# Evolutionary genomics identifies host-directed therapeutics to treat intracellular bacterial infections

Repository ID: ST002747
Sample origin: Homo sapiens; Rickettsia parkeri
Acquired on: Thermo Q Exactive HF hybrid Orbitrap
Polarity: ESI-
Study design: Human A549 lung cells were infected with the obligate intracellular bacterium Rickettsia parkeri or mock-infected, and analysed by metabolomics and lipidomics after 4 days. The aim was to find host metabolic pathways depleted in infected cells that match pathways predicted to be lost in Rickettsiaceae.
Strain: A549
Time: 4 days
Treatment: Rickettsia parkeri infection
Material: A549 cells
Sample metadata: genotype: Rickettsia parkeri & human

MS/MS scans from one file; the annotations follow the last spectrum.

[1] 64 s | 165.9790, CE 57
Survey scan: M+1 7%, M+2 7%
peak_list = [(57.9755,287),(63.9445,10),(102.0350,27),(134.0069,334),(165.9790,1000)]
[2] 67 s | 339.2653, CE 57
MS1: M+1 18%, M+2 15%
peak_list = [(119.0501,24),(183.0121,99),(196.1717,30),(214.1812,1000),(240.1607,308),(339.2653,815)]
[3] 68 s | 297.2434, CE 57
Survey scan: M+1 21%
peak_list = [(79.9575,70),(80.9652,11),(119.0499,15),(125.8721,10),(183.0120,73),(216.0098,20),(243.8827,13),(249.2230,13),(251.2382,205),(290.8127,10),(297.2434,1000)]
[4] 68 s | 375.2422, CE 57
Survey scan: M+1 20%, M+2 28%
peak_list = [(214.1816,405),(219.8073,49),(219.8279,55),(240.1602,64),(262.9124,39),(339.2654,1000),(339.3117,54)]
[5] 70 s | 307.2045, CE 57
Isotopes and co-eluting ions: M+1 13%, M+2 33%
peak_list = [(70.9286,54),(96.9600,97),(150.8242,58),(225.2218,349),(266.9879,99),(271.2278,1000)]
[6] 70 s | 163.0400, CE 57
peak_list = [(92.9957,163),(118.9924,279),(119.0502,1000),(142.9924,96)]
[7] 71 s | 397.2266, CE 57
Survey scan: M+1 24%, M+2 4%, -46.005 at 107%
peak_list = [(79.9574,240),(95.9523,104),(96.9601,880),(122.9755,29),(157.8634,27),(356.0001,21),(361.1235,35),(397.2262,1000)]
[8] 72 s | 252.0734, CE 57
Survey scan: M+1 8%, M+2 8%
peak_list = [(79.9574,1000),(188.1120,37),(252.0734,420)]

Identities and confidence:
1 (165.9790): [M-H]- of C7H5NS2: 2-Mercaptobenzothiazole, Sc1nc2ccccc2s1. Likely class: Benzothiazoles. Confidence 0.91.
Structure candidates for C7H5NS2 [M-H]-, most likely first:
  2-Mercaptobenzothiazole, Sc1nc2ccccc2s1, p=0.91
  other, p=0.09
Annotated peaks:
  57.9755: CNS- (loss of C6H4S)
  102.0350: C7H4N- (loss of S2)
  134.0069: C7H4NS- (loss of S)
  165.9790: precursor
2 (339.2653): The ion is C19H35N2O3-.
Annotated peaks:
  214.1812: C12H24NO2- (loss of C7H11NO)
  240.1607: C13H22NO3- (loss of C6H13N)
  339.2653: precursor
3 (297.2434): The ion is C18H33O3-. Likely class: Fatty Acyls.
Annotated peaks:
  119.0499: C8H7O- (loss of C10H26O2)
  249.2230: C17H29O- (loss of CH4O2)
  251.2382: C17H31O- (loss of CH2O2)
  297.2434: precursor
4 (375.2422): C19H36ClN2O3-; most likely C19H36N2O3 as [M+Cl]-. No structure assigned.
Structure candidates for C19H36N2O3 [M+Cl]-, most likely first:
  CUDA (internal standard), O=C(O)CCCCCCCCCCCNC(=O)NC1CCCCC1, p=0.08
  CCC=CCCNC(=O)NCCCCCCCCCCCC(=O)O (in silico), p=0.03
  other, p=0.89
Annotated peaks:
  214.1816: C12H24NO2- (loss of C7H12ClNO)
  240.1602: C13H22NO3- (loss of C6H14ClN)
  339.2654: C19H35N2O3- (loss of HCl)
5 (307.2045): The ion is C16H32ClO3-.
Structure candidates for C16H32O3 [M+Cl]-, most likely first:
  hydroxyhexadecanoate, CCCCCCCCCCCCCCC(O)C(=O)O, p=0.11
  other, p=0.89
Annotated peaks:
  225.2218: C15H29O- (loss of CH3ClO2)
  271.2278: C16H31O3- (loss of HCl)
6 (163.0400): C9H7O3-; most likely C9H8O3 as [M-H]-. No structure assigned.
Structure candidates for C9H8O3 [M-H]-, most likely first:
  3-hydroxycinnamic acid, O=C(O)C=Cc1cccc(O)c1, p=0.07
  4-Acetylbenzoic acid, CC(=O)c1ccc(C(=O)O)cc1, p=0.05
  3-oxo-3-phenylpropionic acid, O=C(O)CC(=O)c1ccccc1, p=0.05
  p-coumaric acid, O=C(O)C=Cc1ccc(O)cc1, p=0.04
  other, p=0.79
Annotated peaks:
  119.0502: C8H7O- (loss of CO2)
7 (397.2266): The ion is C18H37O7S-. Likely class: Organic sulfuric acids and derivatives.
Annotated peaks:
  96.9601: HO4S-
  397.2262: precursor
8 (252.0734): C9H18NO3S2-; most likely C9H19NO3S2 as [M-H]-. No structure assigned.
